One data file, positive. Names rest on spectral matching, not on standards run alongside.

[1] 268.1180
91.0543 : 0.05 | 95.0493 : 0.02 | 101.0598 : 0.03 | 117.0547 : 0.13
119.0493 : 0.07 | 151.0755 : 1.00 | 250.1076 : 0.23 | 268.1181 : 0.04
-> Ion C13H18NO5+, likely [M+H]+ of C13H17NO5; structure open. Likely class: Phenols. RT = 4.1 min.
Assigned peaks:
  m/z 268.1181 precursor
  m/z 250.1076 C13H16NO4+
  m/z 151.0755 C9H11O2+
  m/z 119.0493 C8H7O+
  m/z 117.0547 C5H9O3+
  m/z 91.0543 C7H7+
Candidates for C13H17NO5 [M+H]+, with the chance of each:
  0.21 COc1cc(CCNC(=O)CCC(=O)O)ccc1O (in silico)
  0.10 COc1ccc(CCNC(=O)CCC(=O)O)cc1O
  0.69 not listed

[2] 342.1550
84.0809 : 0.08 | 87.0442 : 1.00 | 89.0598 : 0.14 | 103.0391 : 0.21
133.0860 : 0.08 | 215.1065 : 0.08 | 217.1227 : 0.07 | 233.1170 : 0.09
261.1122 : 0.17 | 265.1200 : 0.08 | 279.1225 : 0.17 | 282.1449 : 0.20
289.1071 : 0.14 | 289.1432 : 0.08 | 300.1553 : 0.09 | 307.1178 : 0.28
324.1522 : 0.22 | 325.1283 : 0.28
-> Ion C16H24NO7+, likely [M+NH4]+ of C16H20O7; structure open. RT = 4.1 min.
Assigned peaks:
  m/z 325.1283 C16H21O7+
  m/z 307.1178 C16H19O6+
  m/z 289.1071 C16H17O5+
  m/z 279.1225 C15H19O5+
  m/z 261.1122 C15H17O4+
  m/z 233.1170 C14H17O3+
  m/z 217.1227 C14H17O2+
  m/z 215.1065 C14H15O2+
  m/z 133.0860 C6H13O3+
  m/z 103.0391 C4H7O3+
  m/z 89.0598 C4H9O2+
  m/z 87.0442 C4H7O2+

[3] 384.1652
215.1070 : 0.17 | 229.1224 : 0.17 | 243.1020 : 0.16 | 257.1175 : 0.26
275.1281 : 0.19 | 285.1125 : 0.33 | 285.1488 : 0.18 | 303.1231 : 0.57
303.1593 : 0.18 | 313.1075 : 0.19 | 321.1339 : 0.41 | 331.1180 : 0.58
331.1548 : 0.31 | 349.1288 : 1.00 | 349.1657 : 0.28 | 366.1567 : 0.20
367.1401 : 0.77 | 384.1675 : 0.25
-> Ion C18H26NO8+, likely [M+NH4]+ of C18H22O8; structure open. RT = 4.1 min.
Assigned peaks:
  m/z 384.1675 precursor
  m/z 349.1288 C18H21O7+
  m/z 331.1180 C18H19O6+
  m/z 321.1339 C17H21O6+
  m/z 313.1075 C18H17O5+
  m/z 303.1231 C17H19O5+
  m/z 285.1125 C17H17O4+
  m/z 275.1281 C16H19O4+
  m/z 257.1175 C16H17O3+
  m/z 243.1020 C15H15O3+
  m/z 229.1224 C15H17O2+
  m/z 215.1070 C14H15O2+

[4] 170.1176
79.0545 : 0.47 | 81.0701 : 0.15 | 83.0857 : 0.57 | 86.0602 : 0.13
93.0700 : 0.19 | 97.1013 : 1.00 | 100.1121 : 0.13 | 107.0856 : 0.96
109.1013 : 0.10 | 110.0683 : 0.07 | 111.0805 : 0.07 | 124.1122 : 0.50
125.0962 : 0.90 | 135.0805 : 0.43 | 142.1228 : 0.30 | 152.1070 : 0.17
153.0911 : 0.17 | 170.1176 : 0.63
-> Composition C9H16NO2+; not identified further. RT = 4.1 min.
Assigned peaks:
  m/z 170.1176 precursor
  m/z 153.0911 C9H13O2+
  m/z 152.1070 C9H14NO+
  m/z 142.1228 C8H16NO+
  m/z 135.0805 C9H11O+
  m/z 125.0962 C8H13O+
  m/z 124.1122 C8H14N+
  m/z 111.0805 C7H11O+
  m/z 109.1013 C8H13+
  m/z 107.0856 C8H11+
  m/z 100.1121 C6H14N+
  m/z 97.1013 C7H13+
  m/z 93.0700 C7H9+
  m/z 86.0602 C4H8NO+
  m/z 83.0857 C6H11+
  m/z 81.0701 C6H9+
  m/z 79.0545 C6H7+

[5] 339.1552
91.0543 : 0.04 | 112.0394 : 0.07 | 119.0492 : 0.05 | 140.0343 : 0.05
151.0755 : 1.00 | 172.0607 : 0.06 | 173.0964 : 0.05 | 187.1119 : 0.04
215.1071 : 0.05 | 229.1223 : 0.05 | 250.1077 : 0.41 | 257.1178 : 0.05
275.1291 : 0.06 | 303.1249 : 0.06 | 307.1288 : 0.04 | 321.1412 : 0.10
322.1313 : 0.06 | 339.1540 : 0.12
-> Ion C16H23N2O6+, likely [M+H]+ of C16H22N2O6; structure open. RT = 4.1 min.
Assigned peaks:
  m/z 339.1540 precursor
  m/z 307.1288 C15H19N2O5+
  m/z 250.1077 C13H16NO4+
  m/z 229.1223 C15H17O2+
  m/z 215.1071 C14H15O2+
  m/z 187.1119 C13H15O+
  m/z 173.0964 C12H13O+
  m/z 172.0607 C7H10NO4+
  m/z 151.0755 C9H11O2+
  m/z 140.0343 C6H6NO3+
  m/z 119.0492 C8H7O+
  m/z 112.0394 C5H6NO2+
  m/z 91.0543 C7H7+

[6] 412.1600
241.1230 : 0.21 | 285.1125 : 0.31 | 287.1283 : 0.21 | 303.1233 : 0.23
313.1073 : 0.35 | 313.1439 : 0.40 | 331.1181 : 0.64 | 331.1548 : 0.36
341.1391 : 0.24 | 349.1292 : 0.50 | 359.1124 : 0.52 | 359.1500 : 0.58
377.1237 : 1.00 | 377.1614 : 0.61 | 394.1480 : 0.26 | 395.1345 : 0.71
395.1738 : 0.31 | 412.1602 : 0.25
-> Ion C19H26NO9+, likely [M+NH4]+ of C19H22O9; structure open. RT = 4.2 min.
Assigned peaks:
  m/z 412.1602 precursor
  m/z 395.1345 C19H23O9+
  m/z 377.1237 C19H21O8+
  m/z 359.1124 C19H19O7+
  m/z 349.1292 C18H21O7+
  m/z 331.1181 C18H19O6+
  m/z 313.1073 C18H17O5+
  m/z 303.1233 C17H19O5+
  m/z 287.1283 C17H19O4+
  m/z 285.1125 C17H17O4+
  m/z 241.1230 C16H17O2+

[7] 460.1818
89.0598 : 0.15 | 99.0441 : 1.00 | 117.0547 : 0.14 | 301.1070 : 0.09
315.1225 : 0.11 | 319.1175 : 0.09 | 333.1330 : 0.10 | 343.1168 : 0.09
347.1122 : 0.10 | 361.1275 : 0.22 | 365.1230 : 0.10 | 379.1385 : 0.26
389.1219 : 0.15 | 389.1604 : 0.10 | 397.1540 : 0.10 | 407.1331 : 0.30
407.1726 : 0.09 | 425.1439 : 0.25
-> Ion C20H30NO11+, likely [M+NH4]+ of C20H26O11; structure open. RT = 4.2 min.
Assigned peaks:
  m/z 425.1439 C20H25O10+
  m/z 407.1331 C20H23O9+
  m/z 379.1385 C19H23O8+
  m/z 365.1230 C18H21O8+
  m/z 361.1275 C19H21O7+
  m/z 347.1122 C18H19O7+
  m/z 333.1330 C18H21O6+
  m/z 319.1175 C17H19O6+
  m/z 315.1225 C18H19O5+
  m/z 301.1070 C17H17O5+
  m/z 117.0547 C5H9O3+
  m/z 99.0441 C5H7O2+
  m/z 89.0598 C4H9O2+

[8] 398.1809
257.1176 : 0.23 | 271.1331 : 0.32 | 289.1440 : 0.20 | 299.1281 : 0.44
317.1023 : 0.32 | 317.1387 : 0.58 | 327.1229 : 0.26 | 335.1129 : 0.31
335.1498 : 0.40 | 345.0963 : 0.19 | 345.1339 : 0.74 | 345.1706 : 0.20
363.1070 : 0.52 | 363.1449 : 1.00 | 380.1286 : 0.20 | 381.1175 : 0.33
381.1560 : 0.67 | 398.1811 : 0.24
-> Ion C19H28NO8+, likely [M+NH4]+ of C19H24O8; structure open. RT = 4.2 min.
Assigned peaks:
  m/z 398.1811 precursor
  m/z 363.1449 C19H23O7+
  m/z 345.1339 C19H21O6+
  m/z 335.1498 C18H23O6+
  m/z 335.1129 C17H19O7+
  m/z 327.1229 C19H19O5+
  m/z 317.1387 C18H21O5+
  m/z 317.1023 C17H17O6+
  m/z 299.1281 C18H19O4+
  m/z 289.1440 C17H21O4+
  m/z 271.1331 C17H19O3+
  m/z 257.1176 C16H17O3+

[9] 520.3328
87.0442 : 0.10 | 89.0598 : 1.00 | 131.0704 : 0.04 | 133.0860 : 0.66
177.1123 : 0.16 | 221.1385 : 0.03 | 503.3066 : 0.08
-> Level 2: undecaethylene glycol | C22H46O12 | [M+NH4]+ | OCCOCCOCCOCCOCCOCCOCCOCCOCCOCCOCCO. Class: Organooxygen compounds. RT = 4.3 min.
Assigned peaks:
  m/z 503.3066 C22H47O12+
  m/z 221.1385 C10H21O5+
  m/z 177.1123 C8H17O4+
  m/z 133.0860 C6H13O3+
  m/z 131.0704 C6H11O3+
  m/z 89.0598 C4H9O2+
  m/z 87.0442 C4H7O2+

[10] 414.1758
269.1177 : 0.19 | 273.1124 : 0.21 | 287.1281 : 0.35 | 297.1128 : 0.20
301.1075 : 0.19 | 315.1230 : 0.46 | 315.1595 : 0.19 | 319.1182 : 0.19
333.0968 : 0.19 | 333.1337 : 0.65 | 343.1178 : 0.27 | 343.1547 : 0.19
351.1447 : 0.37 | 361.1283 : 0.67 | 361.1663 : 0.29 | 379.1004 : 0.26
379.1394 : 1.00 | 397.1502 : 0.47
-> Ion C19H28NO9+, likely [M+NH4]+ of C19H24O9; structure open. RT = 4.3 min.
Assigned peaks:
  m/z 397.1502 C19H25O9+
  m/z 379.1394 C19H23O8+
  m/z 361.1283 C19H21O7+
  m/z 351.1447 C18H23O7+
  m/z 343.1178 C19H19O6+
  m/z 333.1337 C18H21O6+
  m/z 333.0968 C17H17O7+
  m/z 319.1182 C17H19O6+
  m/z 315.1230 C18H19O5+
  m/z 301.1075 C17H17O5+
  m/z 297.1128 C18H17O4+
  m/z 287.1281 C17H19O4+
  m/z 273.1124 C16H17O4+
  m/z 269.1177 C17H17O3+

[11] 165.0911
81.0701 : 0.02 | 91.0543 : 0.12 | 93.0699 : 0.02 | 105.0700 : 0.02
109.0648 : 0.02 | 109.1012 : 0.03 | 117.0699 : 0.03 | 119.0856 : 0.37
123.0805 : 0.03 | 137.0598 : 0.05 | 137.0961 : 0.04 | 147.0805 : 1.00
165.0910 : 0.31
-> Composition C10H13O2+; not identified further. RT = 4.3 min.
Assigned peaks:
  m/z 165.0910 precursor
  m/z 147.0805 C10H11O+
  m/z 137.0598 C8H9O2+
  m/z 119.0856 C9H11+
  m/z 91.0543 C7H7+

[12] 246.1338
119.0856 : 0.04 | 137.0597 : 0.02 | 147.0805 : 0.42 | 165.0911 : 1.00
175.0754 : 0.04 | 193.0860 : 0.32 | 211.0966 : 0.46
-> Ion C11H20NO5+, likely [M+NH4]+ of C11H16O5; structure open. RT = 4.3 min.
Assigned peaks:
  m/z 211.0966 C11H15O4+
  m/z 193.0860 C11H13O3+
  m/z 165.0911 C10H13O2+
  m/z 147.0805 C10H11O+

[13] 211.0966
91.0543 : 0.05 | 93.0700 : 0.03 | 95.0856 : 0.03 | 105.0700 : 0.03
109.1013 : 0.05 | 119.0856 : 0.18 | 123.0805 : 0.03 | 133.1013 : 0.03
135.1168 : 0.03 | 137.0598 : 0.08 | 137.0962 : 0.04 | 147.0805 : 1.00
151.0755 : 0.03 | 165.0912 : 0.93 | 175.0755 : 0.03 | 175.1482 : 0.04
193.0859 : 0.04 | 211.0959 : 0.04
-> Composition C11H15O4+; not identified further. RT = 4.3 min.
Assigned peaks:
  m/z 211.0959 precursor
  m/z 193.0859 C11H13O3+
  m/z 165.0912 C10H13O2+
  m/z 147.0805 C10H11O+
  m/z 137.0962 C9H13O+
  m/z 137.0598 C8H9O2+
  m/z 119.0856 C9H11+
  m/z 109.1013 C8H13+
  m/z 91.0543 C7H7+

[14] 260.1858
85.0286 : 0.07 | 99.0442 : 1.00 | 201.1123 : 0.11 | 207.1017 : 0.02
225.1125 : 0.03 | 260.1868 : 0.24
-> Composition C13H26NO4+; not identified further. RT = 4.3 min.
Assigned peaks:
  m/z 260.1868 precursor
  m/z 201.1123 C10H17O4+
  m/z 99.0442 C5H7O2+
  m/z 85.0286 C4H5O2+
Candidates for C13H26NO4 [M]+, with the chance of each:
  0.09 [4-carboxy-3-(3-methylbutanoyloxy)butyl]-trimethylazanium, CC(C)CC(=O)OC(CC[N+](C)(C)C)CC(=O)O
  0.05 (4-carboxy-3-pentanoyloxybutyl)-trimethylazanium, CCCCC(=O)OC(CC[N+](C)(C)C)CC(=O)O
  0.86 not listed

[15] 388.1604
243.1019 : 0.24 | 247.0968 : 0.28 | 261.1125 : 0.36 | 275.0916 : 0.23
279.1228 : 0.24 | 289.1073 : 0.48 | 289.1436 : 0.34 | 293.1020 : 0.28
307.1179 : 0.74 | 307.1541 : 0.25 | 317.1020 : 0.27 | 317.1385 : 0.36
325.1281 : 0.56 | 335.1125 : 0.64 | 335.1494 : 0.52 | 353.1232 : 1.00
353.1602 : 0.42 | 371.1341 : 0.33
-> Ion C17H26NO9+, likely [M+NH4]+ of C17H22O9; structure open. Likely class: Prenol lipids. RT = 4.3 min.
Assigned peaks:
  m/z 371.1341 C17H23O9+
  m/z 353.1232 C17H21O8+
  m/z 335.1125 C17H19O7+
  m/z 325.1281 C16H21O7+
  m/z 317.1020 C17H17O6+
  m/z 307.1179 C16H19O6+
  m/z 293.1020 C15H17O6+
  m/z 289.1073 C16H17O5+
  m/z 279.1228 C15H19O5+
  m/z 275.0916 C15H15O5+
  m/z 261.1125 C15H17O4+
  m/z 247.0968 C14H15O4+
  m/z 243.1019 C15H15O3+

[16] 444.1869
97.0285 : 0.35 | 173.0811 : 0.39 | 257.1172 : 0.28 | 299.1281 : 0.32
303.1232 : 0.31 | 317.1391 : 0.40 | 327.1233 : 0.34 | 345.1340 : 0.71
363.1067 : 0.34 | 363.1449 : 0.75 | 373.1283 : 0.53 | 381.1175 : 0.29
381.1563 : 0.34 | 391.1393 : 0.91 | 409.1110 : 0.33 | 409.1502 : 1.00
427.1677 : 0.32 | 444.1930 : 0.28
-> Ion C20H30NO10+, likely [M+NH4]+ of C20H26O10; structure open. RT = 4.3 min.
Assigned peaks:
  m/z 409.1502 C20H25O9+
  m/z 391.1393 C20H23O8+
  m/z 381.1175 C18H21O9+
  m/z 373.1283 C20H21O7+
  m/z 363.1449 C19H23O7+
  m/z 363.1067 C18H19O8+
  m/z 345.1340 C19H21O6+
  m/z 327.1233 C19H19O5+
  m/z 317.1391 C18H21O5+
  m/z 303.1232 C17H19O5+
  m/z 299.1281 C18H19O4+
  m/z 173.0811 C8H13O4+
  m/z 97.0285 C5H5O2+

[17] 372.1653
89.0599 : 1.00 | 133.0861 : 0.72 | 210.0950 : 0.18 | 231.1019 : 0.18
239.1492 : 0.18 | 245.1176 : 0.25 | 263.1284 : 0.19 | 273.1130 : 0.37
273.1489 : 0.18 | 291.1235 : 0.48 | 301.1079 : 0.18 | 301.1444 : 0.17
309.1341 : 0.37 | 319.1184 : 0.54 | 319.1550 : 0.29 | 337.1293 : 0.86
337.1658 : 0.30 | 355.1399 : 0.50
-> Ion C17H26NO8+, likely [M+NH4]+ of C17H22O8; structure open. RT = 4.3 min.
Assigned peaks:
  m/z 355.1399 C17H23O8+
  m/z 337.1293 C17H21O7+
  m/z 319.1184 C17H19O6+
  m/z 309.1341 C16H21O6+
  m/z 301.1079 C17H17O5+
  m/z 291.1235 C16H19O5+
  m/z 273.1130 C16H17O4+
  m/z 263.1284 C15H19O4+
  m/z 245.1176 C15H17O3+
  m/z 231.1019 C14H15O3+
  m/z 133.0861 C6H13O3+
  m/z 89.0599 C4H9O2+

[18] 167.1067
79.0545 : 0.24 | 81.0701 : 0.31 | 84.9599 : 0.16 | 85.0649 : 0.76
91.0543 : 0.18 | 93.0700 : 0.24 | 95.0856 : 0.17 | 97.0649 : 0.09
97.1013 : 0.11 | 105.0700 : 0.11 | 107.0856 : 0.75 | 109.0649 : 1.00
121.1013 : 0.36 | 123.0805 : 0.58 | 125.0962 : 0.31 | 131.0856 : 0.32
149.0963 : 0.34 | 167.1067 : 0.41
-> Ion C10H15O2+, likely [M+H]+ of C10H14O2; structure open. RT = 4.4 min.
Assigned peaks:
  m/z 167.1067 precursor
  m/z 149.0963 C10H13O+
  m/z 131.0856 C10H11+
  m/z 125.0962 C8H13O+
  m/z 123.0805 C8H11O+
  m/z 121.1013 C9H13+
  m/z 109.0649 C7H9O+
  m/z 107.0856 C8H11+
  m/z 105.0700 C8H9+
  m/z 97.1013 C7H13+
  m/z 97.0649 C6H9O+
  m/z 95.0856 C7H11+
  m/z 93.0700 C7H9+
  m/z 91.0543 C7H7+
  m/z 85.0649 C5H9O+
  m/z 81.0701 C6H9+
  m/z 79.0545 C6H7+

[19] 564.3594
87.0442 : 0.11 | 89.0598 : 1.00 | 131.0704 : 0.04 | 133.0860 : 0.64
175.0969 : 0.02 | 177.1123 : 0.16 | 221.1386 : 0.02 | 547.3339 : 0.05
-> dodecaethylene glycol, C24H50O13, [M+NH4]+, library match (level 2). SMILES OCCOCCOCCOCCOCCOCCOCCOCCOCCOCCOCCOCCO. Class: Organooxygen compounds. RT = 4.4 min.
Assigned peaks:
  m/z 547.3339 C24H51O13+
  m/z 221.1386 C10H21O5+
  m/z 177.1123 C8H17O4+
  m/z 175.0969 C8H15O4+
  m/z 133.0860 C6H13O3+
  m/z 131.0704 C6H11O3+
  m/z 89.0598 C4H9O2+
  m/z 87.0442 C4H7O2+

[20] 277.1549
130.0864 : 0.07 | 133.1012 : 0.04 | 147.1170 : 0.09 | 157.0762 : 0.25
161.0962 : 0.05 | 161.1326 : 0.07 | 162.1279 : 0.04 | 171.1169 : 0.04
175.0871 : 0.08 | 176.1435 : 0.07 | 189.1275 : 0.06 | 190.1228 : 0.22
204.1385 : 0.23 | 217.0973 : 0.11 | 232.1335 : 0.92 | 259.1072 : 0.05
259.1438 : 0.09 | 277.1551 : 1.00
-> Ion C15H21N2O3+, likely [M+H]+ of C15H20N2O3; structure open. RT = 4.4 min.
Assigned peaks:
  m/z 277.1551 precursor
  m/z 259.1438 C15H19N2O2+
  m/z 232.1335 C14H18NO2+
  m/z 217.0973 C12H13N2O2+
  m/z 204.1385 C13H18NO+
  m/z 190.1228 C12H16NO+
  m/z 189.1275 C13H17O+
  m/z 176.1435 C12H18N+
  m/z 175.0871 C10H11N2O+
  m/z 162.1279 C11H16N+
  m/z 161.1326 C12H17+
  m/z 161.0962 C11H13O+
  m/z 157.0762 C10H9N2+
  m/z 147.1170 C11H15+
  m/z 130.0864 C6H12NO2+

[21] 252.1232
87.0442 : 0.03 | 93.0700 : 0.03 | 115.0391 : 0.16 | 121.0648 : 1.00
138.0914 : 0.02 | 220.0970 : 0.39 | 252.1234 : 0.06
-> Ion C13H18NO4+, likely [M+H]+ of C13H17NO4; structure open. Likely class: Phenols. RT = 4.4 min.
Assigned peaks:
  m/z 252.1234 precursor
  m/z 220.0970 C12H14NO3+
  m/z 121.0648 C8H9O+
  m/z 115.0391 C5H7O3+
Candidates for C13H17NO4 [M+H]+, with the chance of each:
  0.16 methyl 4-[2-(4-hydroxyphenyl)ethylamino]-4-oxobutanoate, COC(=O)CCC(=O)NCCc1ccc(O)cc1 (in silico)
  0.84 not listed

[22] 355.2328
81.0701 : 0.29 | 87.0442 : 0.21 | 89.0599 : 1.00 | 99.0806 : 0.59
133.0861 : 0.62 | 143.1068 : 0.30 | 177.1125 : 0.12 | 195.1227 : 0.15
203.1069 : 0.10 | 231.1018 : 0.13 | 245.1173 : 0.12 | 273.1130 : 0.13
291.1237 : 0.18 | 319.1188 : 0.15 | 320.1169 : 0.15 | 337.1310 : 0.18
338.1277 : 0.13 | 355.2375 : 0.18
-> Ion C16H35O8+, likely [M+H]+ of C16H34O8; structure open. RT = 4.5 min.
Assigned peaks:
  m/z 195.1227 C8H19O5+
  m/z 177.1125 C8H17O4+
  m/z 143.1068 C8H15O2+
  m/z 133.0861 C6H13O3+
  m/z 99.0806 C6H11O+
  m/z 89.0599 C4H9O2+
  m/z 87.0442 C4H7O2+
  m/z 81.0701 C6H9+

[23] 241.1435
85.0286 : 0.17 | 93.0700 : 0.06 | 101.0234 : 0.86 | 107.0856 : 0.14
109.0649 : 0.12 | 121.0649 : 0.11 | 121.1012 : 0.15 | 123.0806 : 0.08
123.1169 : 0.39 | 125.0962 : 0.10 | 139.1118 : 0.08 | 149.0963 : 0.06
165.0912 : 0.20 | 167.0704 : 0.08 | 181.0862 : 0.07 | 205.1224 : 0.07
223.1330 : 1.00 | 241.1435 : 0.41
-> Ion C13H21O4+, likely [M+H]+ of C13H20O4; structure open. RT = 4.5 min.
Assigned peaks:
  m/z 241.1435 precursor
  m/z 223.1330 C13H19O3+
  m/z 205.1224 C13H17O2+
  m/z 181.0862 C10H13O3+
  m/z 167.0704 C9H11O3+
  m/z 165.0912 C10H13O2+
  m/z 149.0963 C10H13O+
  m/z 139.1118 C9H15O+
  m/z 125.0962 C8H13O+
  m/z 123.1169 C9H15+
  m/z 123.0806 C8H11O+
  m/z 121.1012 C9H13+
  m/z 121.0649 C8H9O+
  m/z 109.0649 C7H9O+
  m/z 107.0856 C8H11+
  m/z 101.0234 C4H5O3+
  m/z 93.0700 C7H9+
  m/z 85.0286 C4H5O2+

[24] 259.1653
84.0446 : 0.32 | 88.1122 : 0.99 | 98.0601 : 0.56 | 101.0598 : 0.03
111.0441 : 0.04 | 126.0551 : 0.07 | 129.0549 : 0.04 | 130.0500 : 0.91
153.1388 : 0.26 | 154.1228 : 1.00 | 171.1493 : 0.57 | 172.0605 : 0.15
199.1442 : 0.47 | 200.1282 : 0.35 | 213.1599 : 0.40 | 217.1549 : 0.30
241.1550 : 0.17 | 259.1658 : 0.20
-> Ion C12H23N2O4+, likely [M+H]+ of C12H22N2O4; structure open. Likely class: Carboxylic acids and derivatives. RT = 4.6 min.
Assigned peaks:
  m/z 259.1658 precursor
  m/z 241.1550 C12H21N2O3+
  m/z 217.1549 C10H21N2O3+
  m/z 213.1599 C11H21N2O2+
  m/z 200.1282 C10H18NO3+
  m/z 199.1442 C10H19N2O2+
  m/z 172.0605 C7H10NO4+
  m/z 171.1493 C9H19N2O+
  m/z 154.1228 C9H16NO+
  m/z 153.1388 C9H17N2+
  m/z 130.0500 C5H8NO3+
  m/z 126.0551 C6H8NO2+
  m/z 111.0441 C6H7O2+
  m/z 98.0601 C5H8NO+
  m/z 88.1122 C5H14N+
  m/z 84.0446 C4H6NO+
Candidates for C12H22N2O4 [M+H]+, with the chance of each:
  0.09 CCCCCNC(=O)CCC(NC(C)=O)C(=O)O (in silico)
  0.04 CC(=O)NC(CCC(=O)NCCC(C)C)C(=O)O (in silico)
  0.87 not listed

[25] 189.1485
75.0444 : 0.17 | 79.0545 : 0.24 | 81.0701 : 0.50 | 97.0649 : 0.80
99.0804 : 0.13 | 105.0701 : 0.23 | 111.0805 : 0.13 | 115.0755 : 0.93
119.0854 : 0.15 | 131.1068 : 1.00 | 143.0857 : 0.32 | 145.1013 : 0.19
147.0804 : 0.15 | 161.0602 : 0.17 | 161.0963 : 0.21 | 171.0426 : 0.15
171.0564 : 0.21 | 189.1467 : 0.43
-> Composition C10H21O3+; not identified further. RT = 4.6 min.
Assigned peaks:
  m/z 189.1467 precursor
  m/z 131.1068 C7H15O2+
  m/z 119.0854 C9H11+
  m/z 115.0755 C6H11O2+
  m/z 111.0805 C7H11O+
  m/z 105.0701 C8H9+
  m/z 99.0804 C6H11O+
  m/z 97.0649 C6H9O+
  m/z 81.0701 C6H9+
  m/z 79.0545 C6H7+
  m/z 75.0444 C3H7O2+

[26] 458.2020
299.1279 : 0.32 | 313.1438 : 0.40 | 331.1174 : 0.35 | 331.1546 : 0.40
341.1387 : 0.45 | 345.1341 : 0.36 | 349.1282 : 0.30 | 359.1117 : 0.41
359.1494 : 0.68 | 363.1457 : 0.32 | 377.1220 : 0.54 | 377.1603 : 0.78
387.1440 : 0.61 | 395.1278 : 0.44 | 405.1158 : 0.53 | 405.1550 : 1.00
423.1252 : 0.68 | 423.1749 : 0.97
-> Ion C21H32NO10+, likely [M+NH4]+ of C21H28O10; structure open. RT = 4.6 min.
Assigned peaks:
  m/z 405.1550 C21H25O8+
  m/z 387.1440 C21H23O7+
  m/z 377.1603 C20H25O7+
  m/z 359.1494 C20H23O6+
  m/z 349.1282 C18H21O7+
  m/z 345.1341 C19H21O6+
  m/z 341.1387 C20H21O5+
  m/z 331.1546 C19H23O5+
  m/z 331.1174 C18H19O6+
  m/z 313.1438 C19H21O4+
  m/z 299.1279 C18H19O4+

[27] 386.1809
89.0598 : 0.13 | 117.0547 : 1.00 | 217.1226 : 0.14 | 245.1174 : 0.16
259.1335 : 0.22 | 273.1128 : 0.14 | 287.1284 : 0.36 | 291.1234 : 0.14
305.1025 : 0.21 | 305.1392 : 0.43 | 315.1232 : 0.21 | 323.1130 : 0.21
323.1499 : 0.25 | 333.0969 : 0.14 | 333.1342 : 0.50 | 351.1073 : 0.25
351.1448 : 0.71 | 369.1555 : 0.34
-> Ion C18H28NO8+, likely [M+NH4]+ of C18H24O8; structure open. RT = 4.6 min.
Assigned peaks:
  m/z 369.1555 C18H25O8+
  m/z 351.1448 C18H23O7+
  m/z 333.1342 C18H21O6+
  m/z 323.1499 C17H23O6+
  m/z 323.1130 C16H19O7+
  m/z 315.1232 C18H19O5+
  m/z 305.1392 C17H21O5+
  m/z 305.1025 C16H17O6+
  m/z 291.1234 C16H19O5+
  m/z 287.1284 C17H19O4+
  m/z 273.1128 C16H17O4+
  m/z 259.1335 C16H19O3+
  m/z 245.1174 C15H17O3+
  m/z 217.1226 C14H17O2+
  m/z 117.0547 C5H9O3+
  m/z 89.0598 C4H9O2+

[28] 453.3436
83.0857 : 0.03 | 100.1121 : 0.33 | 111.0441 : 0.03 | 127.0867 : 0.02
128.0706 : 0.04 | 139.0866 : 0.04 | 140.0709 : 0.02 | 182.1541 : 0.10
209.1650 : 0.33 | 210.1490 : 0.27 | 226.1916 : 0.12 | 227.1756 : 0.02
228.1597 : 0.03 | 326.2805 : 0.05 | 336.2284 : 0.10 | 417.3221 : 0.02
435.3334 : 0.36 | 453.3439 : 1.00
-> Composition C24H45N4O4+; not identified further. Likely class: Lactams. RT = 4.6 min.
Assigned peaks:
  m/z 453.3439 precursor
  m/z 435.3334 C24H43N4O3+
  m/z 417.3221 C24H41N4O2+
  m/z 336.2284 C18H30N3O3+
  m/z 326.2805 C18H36N3O2+
  m/z 228.1597 C12H22NO3+
  m/z 227.1756 C12H23N2O2+
  m/z 226.1916 C12H24N3O+
  m/z 210.1490 C12H20NO2+
  m/z 209.1650 C12H21N2O+
  m/z 182.1541 C11H20NO+
  m/z 140.0709 C7H10NO2+
  m/z 139.0866 C7H11N2O+
  m/z 128.0706 C6H10NO2+
  m/z 127.0867 C6H11N2O+
  m/z 111.0441 C6H7O2+
  m/z 100.1121 C6H14N+
  m/z 83.0857 C6H11+

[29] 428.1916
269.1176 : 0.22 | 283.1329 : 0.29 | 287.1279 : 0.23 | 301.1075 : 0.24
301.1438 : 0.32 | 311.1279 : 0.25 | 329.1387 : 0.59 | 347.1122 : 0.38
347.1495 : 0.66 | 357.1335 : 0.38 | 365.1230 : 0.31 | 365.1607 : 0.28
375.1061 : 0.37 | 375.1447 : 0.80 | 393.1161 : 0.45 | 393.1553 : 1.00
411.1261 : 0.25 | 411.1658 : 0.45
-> Ion C20H30NO9+, likely [M+NH4]+ of C20H26O9; structure open. RT = 4.7 min.
Assigned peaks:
  m/z 411.1658 C20H27O9+
  m/z 393.1553 C20H25O8+
  m/z 375.1447 C20H23O7+
  m/z 365.1607 C19H25O7+
  m/z 365.1230 C18H21O8+
  m/z 357.1335 C20H21O6+
  m/z 347.1495 C19H23O6+
  m/z 347.1122 C18H19O7+
  m/z 329.1387 C19H21O5+
  m/z 311.1279 C19H19O4+
  m/z 301.1438 C18H21O4+
  m/z 301.1075 C17H17O5+
  m/z 287.1279 C17H19O4+
  m/z 283.1329 C18H19O3+
  m/z 269.1176 C17H17O3+

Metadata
Source given for the study: environmental samples
Mass spectrometer: Q Exactive
Preparation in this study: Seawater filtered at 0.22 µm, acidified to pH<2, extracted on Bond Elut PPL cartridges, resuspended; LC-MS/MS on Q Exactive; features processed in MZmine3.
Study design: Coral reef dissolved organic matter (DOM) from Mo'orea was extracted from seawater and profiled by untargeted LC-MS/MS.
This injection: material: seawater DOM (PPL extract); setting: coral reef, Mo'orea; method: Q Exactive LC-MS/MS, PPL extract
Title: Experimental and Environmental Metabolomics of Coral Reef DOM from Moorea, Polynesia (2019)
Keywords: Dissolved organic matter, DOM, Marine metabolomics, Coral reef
